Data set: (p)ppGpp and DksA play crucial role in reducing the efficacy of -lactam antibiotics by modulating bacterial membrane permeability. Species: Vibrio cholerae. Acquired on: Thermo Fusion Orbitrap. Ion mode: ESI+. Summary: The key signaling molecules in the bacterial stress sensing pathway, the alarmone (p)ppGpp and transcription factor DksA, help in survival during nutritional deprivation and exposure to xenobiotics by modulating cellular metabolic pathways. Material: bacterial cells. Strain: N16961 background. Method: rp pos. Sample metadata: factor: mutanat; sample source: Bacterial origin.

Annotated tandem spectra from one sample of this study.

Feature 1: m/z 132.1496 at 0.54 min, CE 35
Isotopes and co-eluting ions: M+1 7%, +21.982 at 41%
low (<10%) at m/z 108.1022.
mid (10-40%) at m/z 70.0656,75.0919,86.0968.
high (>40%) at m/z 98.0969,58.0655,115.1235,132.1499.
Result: Level 2: Bis(3-aminopropyl)amine | C6H17N3 | [M+H]+ | NCCCNCCCN.
Peak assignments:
132.1499 C6H18N3+ precursor
115.1235 C6H15N2+
75.0919 C3H11N2+
70.0656 C4H8N+
58.0655 C3H8N+

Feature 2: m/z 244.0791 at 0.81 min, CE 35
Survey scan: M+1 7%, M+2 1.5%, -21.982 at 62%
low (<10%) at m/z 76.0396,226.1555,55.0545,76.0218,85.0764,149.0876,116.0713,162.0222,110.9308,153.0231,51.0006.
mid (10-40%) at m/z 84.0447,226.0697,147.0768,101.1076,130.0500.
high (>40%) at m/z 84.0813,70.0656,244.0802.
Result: Ion C8H15NNaO6+, likely [M+Na]+ of C8H15NO6; structure open. (p = 0.90).
Peak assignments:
244.0802 C8H15NNaO6+ precursor
226.0697 C8H13NNaO5+
130.0500 C5H8NO3+
116.0713 C5H10NO2+
84.0813 C5H10N+
84.0447 C4H6NO+
76.0396 C2H6NO2+
70.0656 C4H8N+
55.0545 C4H7+

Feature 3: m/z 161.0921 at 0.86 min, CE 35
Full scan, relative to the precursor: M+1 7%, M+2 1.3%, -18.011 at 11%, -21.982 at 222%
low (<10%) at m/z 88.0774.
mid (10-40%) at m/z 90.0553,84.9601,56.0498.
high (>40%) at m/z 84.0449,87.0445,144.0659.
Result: Ion formula C6H13N2O3+; adduct and structure open. (p = 0.99).
Peak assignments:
144.0659 C6H10NO3+
90.0553 C3H8NO2+
87.0445 C4H7O2+
84.0449 C4H6NO+
56.0498 C3H6N+

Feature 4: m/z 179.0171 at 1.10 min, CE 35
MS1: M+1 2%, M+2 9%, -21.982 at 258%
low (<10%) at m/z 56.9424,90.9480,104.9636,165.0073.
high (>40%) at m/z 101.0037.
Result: Ion formula C4H12NaO2S2+; adduct and structure open. Another ion of the same compound would help confirm this. (p = 0.96).
Peak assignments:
101.0037 C2H6NaOS+

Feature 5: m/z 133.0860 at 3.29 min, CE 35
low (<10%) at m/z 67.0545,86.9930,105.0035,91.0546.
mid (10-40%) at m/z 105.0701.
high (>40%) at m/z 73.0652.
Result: Ion C6H13O3+, likely [M+H]+ of C6H12O3; structure open. (p = 1.00).
Chance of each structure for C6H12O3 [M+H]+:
Propylene glycol methyl ether acetate, COCC(C)OC(C)=O 0.06
1-Acetoxy-1-ethoxyethane, CCOC(C)OC(C)=O 0.06
something else 0.88
Peak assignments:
73.0652 C4H9O+
67.0545 C5H7+

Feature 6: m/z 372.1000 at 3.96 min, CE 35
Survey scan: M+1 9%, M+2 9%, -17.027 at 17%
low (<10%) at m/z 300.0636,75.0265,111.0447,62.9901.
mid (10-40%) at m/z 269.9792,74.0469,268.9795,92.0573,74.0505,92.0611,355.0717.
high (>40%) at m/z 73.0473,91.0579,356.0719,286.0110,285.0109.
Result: Not annotated.

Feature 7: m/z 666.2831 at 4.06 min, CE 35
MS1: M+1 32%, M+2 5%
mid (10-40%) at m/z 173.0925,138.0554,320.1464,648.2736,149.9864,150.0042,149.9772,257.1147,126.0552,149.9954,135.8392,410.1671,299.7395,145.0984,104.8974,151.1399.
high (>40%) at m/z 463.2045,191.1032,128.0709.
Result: Ion C26H44N5O15+, likely [M+H]+ of C26H43N5O15; structure open. (p = 0.96).
Chance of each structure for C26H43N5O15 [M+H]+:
CC(=O)NC1C(O)OC(CO)C(O)C1OC(C)C(=O)NC(C)C(=O)NC(CCC(=O)NC(CCCC(N)C(=O)O)C(=O)O)C(=O)O 0.43
CC(=O)NC(C=O)C(OC(C)C(=O)NC(C)C(=O)NC(CCC(=O)NC(CCCC(N)C(=O)O)C(=O)O)C(=O)O)C(O)C(O)CO 0.14
CC(=O)NC1C(O)OC(CO)C(OC(C)C(=O)NC(C)C(=O)NC(CCC(=O)NC(CCCC(N)C(=O)O)C(=O)O)C(=O)O)C1O 0.04
something else 0.39
Peak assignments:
648.2736 C26H42N5O14+
410.1671 C16H28NO11+
320.1464 C12H22N3O7+
257.1147 C11H17N2O5+
191.1032 C7H15N2O4+
173.0925 C7H13N2O3+
150.0042 C3H4NO6+
145.0984 C6H13N2O2+
138.0554 C7H8NO2+
128.0709 C6H10NO2+
126.0552 C6H8NO2+

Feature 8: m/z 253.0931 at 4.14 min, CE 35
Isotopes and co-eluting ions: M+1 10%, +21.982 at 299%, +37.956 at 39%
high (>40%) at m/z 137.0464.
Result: [M+H]+ of Deoxyinosine (C10H12N4O4); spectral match. O=c1[nH]cnc2c1ncn2C1CC(O)C(CO)O1.
Peak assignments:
137.0464 C5H5N4O+

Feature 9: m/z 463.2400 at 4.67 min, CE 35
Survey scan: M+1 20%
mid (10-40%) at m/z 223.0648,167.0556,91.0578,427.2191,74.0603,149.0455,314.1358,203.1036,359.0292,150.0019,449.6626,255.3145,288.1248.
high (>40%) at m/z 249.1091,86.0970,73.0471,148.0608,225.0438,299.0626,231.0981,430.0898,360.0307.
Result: Ion C19H35N4O9+, likely [M+H]+ of C19H34N4O9; structure open. (p = 0.97).
Peak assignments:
314.1358 C13H20N3O6+
288.1248 C16H18NO4+
249.1091 C9H17N2O6+
231.0981 C9H15N2O5+
225.0438 C13H7NO3+•
223.0648 C14H9NO2+•
203.1036 C8H15N2O4+
167.0556 C5H11O6+
148.0608 C5H10NO4+
86.0970 C5H12N+
74.0603 C3H8NO+

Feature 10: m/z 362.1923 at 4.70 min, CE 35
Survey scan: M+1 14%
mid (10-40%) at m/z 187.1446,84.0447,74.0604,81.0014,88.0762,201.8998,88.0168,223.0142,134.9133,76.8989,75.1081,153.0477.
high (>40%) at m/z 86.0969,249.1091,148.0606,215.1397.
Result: Ion C15H28N3O7+, likely [M+H]+ of C15H27N3O7; structure open. (p = 0.91).
Peak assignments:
249.1091 C9H17N2O6+
215.1397 C10H19N2O3+
187.1446 C9H19N2O2+
148.0606 C5H10NO4+
88.0762 C4H10NO+
86.0969 C5H12N+
84.0447 C4H6NO+
74.0604 C3H8NO+

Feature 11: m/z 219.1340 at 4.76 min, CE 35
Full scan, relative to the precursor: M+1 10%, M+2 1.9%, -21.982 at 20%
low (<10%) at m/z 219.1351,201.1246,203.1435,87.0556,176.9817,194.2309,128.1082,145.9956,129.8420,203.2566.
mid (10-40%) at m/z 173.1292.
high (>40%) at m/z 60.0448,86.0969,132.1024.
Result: C9H18N2O4, seen as [M+H]+. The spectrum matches Serylleucine, CC(C)CC(NC(=O)C(N)CO)C(=O)O (MSI level 2). A positional isomer or stereoisomer could give the same spectrum. Compound class: Organic acids and derivatives / Carboxylic acids and derivatives.
Peak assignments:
219.1351 C9H19N2O4+ precursor
201.1246 C9H17N2O3+
173.1292 C8H17N2O2+
132.1024 C6H14NO2+
128.1082 C7H14NO+
87.0556 C3H7N2O+
86.0969 C5H12N+
60.0448 C2H6NO+

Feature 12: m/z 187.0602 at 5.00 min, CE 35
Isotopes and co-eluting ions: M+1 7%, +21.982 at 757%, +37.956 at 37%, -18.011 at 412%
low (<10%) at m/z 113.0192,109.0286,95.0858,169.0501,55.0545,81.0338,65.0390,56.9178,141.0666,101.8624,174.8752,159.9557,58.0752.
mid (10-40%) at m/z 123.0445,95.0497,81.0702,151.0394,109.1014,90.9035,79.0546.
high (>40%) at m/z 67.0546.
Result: Ion C8H11O5+, likely [M+H]+ of C8H10O5; structure open. (p = 0.97).
Chance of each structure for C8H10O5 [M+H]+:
Endothall, O=C(O)C1C2CCC(O2)C1C(=O)O 0.35
2-hydroxy-3-(2-methylidenecyclopropyl)butanedioic acid, C=C1CC1C(C(=O)O)C(O)C(=O)O 0.05
3-(2-hydroxy-4-methyl-5-oxo-2H-furan-3-yl)propanoic acid, CC1=C(CCC(=O)O)C(O)OC1=O 0.04
something else 0.56
Peak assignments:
169.0501 C8H9O4+
151.0394 C8H7O3+
123.0445 C7H7O2+
109.0286 C6H5O2+
95.0497 C6H7O+
81.0702 C6H9+
81.0338 C5H5O+
79.0546 C6H7+
67.0546 C5H7+
65.0390 C5H5+
55.0545 C4H7+

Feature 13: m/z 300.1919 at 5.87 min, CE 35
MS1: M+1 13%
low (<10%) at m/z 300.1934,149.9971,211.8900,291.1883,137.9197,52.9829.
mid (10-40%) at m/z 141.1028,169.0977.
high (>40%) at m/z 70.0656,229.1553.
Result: Ion C14H26N3O4+, likely [M+H]+ of C14H25N3O4; structure open. (p = 0.97).
Chance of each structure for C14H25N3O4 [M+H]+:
Ala-Pro-Ile, CCC(C)C(NC(=O)C1CCCN1C(=O)C(C)N)C(=O)O 0.48
Ala-Pro-Leu, CC(C)CC(NC(=O)C1CCCN1C(=O)C(C)N)C(=O)O 0.12
something else 0.40
Peak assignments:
300.1934 C14H26N3O4+ precursor
229.1553 C11H21N2O3+
169.0977 C8H13N2O2+
141.1028 C7H13N2O+
70.0656 C4H8N+

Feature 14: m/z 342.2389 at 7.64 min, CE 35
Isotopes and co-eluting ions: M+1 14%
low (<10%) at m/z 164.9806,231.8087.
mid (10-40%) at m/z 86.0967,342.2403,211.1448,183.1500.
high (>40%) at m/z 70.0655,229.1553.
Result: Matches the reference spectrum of diprotin A. Formula C17H31N3O4, ion [M+H]+, structure CCC(C)C(N)C(=O)N1CCCC1C(=O)NC(C(=O)O)C(C)CC. Regioisomers cannot be ruled out by MS2. (Organic acids and derivatives > Carboxylic acids and derivatives).
Peak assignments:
342.2403 C17H32N3O4+ precursor
229.1553 C11H21N2O3+
211.1448 C11H19N2O2+
183.1500 C10H19N2O+
86.0967 C5H12N+
70.0655 C4H8N+

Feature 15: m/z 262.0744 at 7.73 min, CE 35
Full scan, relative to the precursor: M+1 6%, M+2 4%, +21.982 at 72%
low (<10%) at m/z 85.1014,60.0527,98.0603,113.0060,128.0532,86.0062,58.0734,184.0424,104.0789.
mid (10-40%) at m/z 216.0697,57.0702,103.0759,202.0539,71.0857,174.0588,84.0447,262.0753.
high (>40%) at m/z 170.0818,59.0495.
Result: Ion formula C10H16NO5S+; adduct and structure open. (p = 0.95).
Peak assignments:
262.0753 C10H16NO5S+ precursor
216.0697 C9H14NO3S+
202.0539 C8H12NO3S+
174.0588 C7H12NO2S+
170.0818 C8H12NO3+
128.0532 C6H10NS+
113.0060 C5H5OS+
103.0759 C5H11O2+
98.0603 C5H8NO+
86.0062 C3H4NS+
85.1014 C6H13+
84.0447 C4H6NO+
71.0857 C5H11+
59.0495 C3H7O+
57.0702 C4H9+

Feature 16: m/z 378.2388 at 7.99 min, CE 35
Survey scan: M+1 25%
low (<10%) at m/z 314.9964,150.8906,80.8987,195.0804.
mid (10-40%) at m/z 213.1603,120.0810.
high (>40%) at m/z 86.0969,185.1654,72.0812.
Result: Ion C20H32N3O4+, likely [M+H]+ of C20H31N3O4; structure open. Likely class: Polypeptides. (p = 0.98).
Chance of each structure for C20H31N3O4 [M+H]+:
Ile-Val-Phe, CCC(C)C(N)C(=O)NC(C(=O)NC(Cc1ccccc1)C(=O)O)C(C)C 0.44
Leu-Val-Phe, CC(C)CC(N)C(=O)NC(C(=O)NC(Cc1ccccc1)C(=O)O)C(C)C 0.04
Val-Ile-Phe, CCC(C)C(NC(=O)C(N)C(C)C)C(=O)NC(Cc1ccccc1)C(=O)O 0.03
something else 0.49
Peak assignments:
213.1603 C11H21N2O2+
185.1654 C10H21N2O+
120.0810 C8H10N+
86.0969 C5H12N+
72.0812 C4H10N+

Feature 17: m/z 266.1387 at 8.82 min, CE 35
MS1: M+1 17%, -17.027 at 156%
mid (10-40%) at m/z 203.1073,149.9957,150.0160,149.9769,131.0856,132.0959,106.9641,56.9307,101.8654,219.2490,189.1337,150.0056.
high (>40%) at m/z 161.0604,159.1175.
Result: Ion C14H20NO4+, likely [M+NH4]+ of C14H16O4; structure open. (p = 0.92).
Peak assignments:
203.1073 C13H15O2+
161.0604 C10H9O2+
159.1175 C12H15+
131.0856 C10H11+

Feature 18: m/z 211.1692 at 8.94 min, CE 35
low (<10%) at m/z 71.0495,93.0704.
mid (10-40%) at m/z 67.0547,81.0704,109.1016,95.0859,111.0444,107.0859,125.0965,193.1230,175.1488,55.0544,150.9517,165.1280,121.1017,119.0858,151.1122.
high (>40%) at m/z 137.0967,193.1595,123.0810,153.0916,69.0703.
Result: Ion C13H23O2+, likely [M+H]+ of C13H22O2; structure open. (p = 0.95).
Peak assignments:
193.1595 C13H21O+
175.1488 C13H19+
165.1280 C11H17O+
153.0916 C9H13O2+
151.1122 C10H15O+
137.0967 C9H13O+
125.0965 C8H13O+
123.0810 C8H11O+
121.1017 C9H13+
111.0444 C6H7O2+
109.1016 C8H13+
107.0859 C8H11+
95.0859 C7H11+
93.0704 C7H9+
81.0704 C6H9+
71.0495 C4H7O+
69.0703 C5H9+
67.0547 C5H7+
55.0544 C4H7+

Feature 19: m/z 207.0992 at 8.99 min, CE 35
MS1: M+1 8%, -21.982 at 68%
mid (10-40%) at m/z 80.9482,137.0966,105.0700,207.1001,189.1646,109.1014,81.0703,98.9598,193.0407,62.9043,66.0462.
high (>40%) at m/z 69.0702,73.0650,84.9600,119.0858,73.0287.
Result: Ion formula C10H16NaO3+; adduct and structure open. Another ion of the same compound would help confirm this. (p = 0.95).
Peak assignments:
207.1001 C10H16NaO3+ precursor
137.0966 C9H13O+
119.0858 C9H11+
109.1014 C8H13+
105.0700 C8H9+
81.0703 C6H9+
73.0650 C4H9O+
73.0287 C3H5O2+
69.0702 C5H9+

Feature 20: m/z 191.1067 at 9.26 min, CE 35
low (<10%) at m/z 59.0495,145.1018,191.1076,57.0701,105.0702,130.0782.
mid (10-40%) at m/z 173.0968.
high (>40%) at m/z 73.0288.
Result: Ion formula C12H15O2+; adduct and structure open. (p = 0.99).
Peak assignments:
191.1076 C12H15O2+ precursor
173.0968 C12H13O+
145.1018 C11H13+
105.0702 C8H9+
73.0288 C3H5O2+
59.0495 C3H7O+
57.0701 C4H9+

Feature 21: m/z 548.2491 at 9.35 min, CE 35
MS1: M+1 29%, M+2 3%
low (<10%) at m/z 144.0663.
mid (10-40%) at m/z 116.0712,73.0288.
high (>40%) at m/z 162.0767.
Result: The ion is best explained as C28H38NO10+.
Peak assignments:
162.0767 C6H12NO4+
73.0288 C3H5O2+

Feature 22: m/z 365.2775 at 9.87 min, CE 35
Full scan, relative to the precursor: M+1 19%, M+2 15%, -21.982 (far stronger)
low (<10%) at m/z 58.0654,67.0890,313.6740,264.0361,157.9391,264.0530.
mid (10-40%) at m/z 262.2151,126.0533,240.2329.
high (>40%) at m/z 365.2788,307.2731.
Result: [M+Na]+ of C19H38N2O3: Lauramidopropyl betaine, CCCCCCCCCCCC(=O)NCCC[N+](C)(C)CC(=O)[O-], or an isomer much like it. Likely class: Carboxylic acids and derivatives. (p = 0.92).
Chance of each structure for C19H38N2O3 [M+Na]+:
Lauramidopropyl betaine, CCCCCCCCCCCC(=O)NCCC[N+](C)(C)CC(=O)[O-] 0.92
something else 0.08
Peak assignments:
365.2788 C19H38N2NaO3+ precursor
307.2731 C17H36N2NaO+
262.2151 C15H29NNaO+
240.2329 C15H30NO+
126.0533 C4H9NNaO2+
58.0654 C3H8N+

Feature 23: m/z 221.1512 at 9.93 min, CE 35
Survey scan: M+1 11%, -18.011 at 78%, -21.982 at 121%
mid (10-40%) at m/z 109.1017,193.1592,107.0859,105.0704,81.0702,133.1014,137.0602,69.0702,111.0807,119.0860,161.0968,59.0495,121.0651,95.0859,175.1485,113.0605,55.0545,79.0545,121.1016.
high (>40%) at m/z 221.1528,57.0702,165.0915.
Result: Ion formula C12H22NaO2+; adduct and structure open. Another ion of the same compound would help confirm this. (p = 0.98).
Peak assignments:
221.1528 C12H22NaO2+ precursor
133.1014 C10H13+
121.1016 C9H13+
119.0860 C9H11+
113.0605 C6H9O2+
111.0807 C7H11O+
109.1017 C8H13+
107.0859 C8H11+
105.0704 C8H9+
95.0859 C7H11+
81.0702 C6H9+
79.0545 C6H7+
69.0702 C5H9+
59.0495 C3H7O+
57.0702 C4H9+
55.0545 C4H7+

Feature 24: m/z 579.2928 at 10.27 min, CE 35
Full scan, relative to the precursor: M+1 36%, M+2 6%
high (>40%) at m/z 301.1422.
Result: Ion formula C32H44NaO8+; adduct and structure open. (p = 0.91).
Peak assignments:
301.1422 C16H22NaO4+

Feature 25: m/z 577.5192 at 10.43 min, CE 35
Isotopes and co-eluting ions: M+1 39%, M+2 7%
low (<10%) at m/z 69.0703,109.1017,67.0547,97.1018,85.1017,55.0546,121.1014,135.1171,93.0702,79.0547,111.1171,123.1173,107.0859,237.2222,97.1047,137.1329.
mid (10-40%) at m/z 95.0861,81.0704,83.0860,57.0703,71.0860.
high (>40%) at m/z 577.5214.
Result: Ion formula C37H69O4+; adduct and structure open. Likely class: Glycerolipids. (p = 1.00).
Peak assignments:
577.5214 C37H69O4+ precursor
237.2222 C16H29O+
137.1329 C10H17+
135.1171 C10H15+
123.1173 C9H15+
121.1014 C9H13+
111.1171 C8H15+
109.1017 C8H13+
107.0859 C8H11+
97.1018 C7H13+
95.0861 C7H11+
93.0702 C7H9+
85.1017 C6H13+
83.0860 C6H11+
81.0704 C6H9+
79.0547 C6H7+
71.0860 C5H11+
69.0703 C5H9+
67.0547 C5H7+
57.0703 C4H9+
55.0546 C4H7+
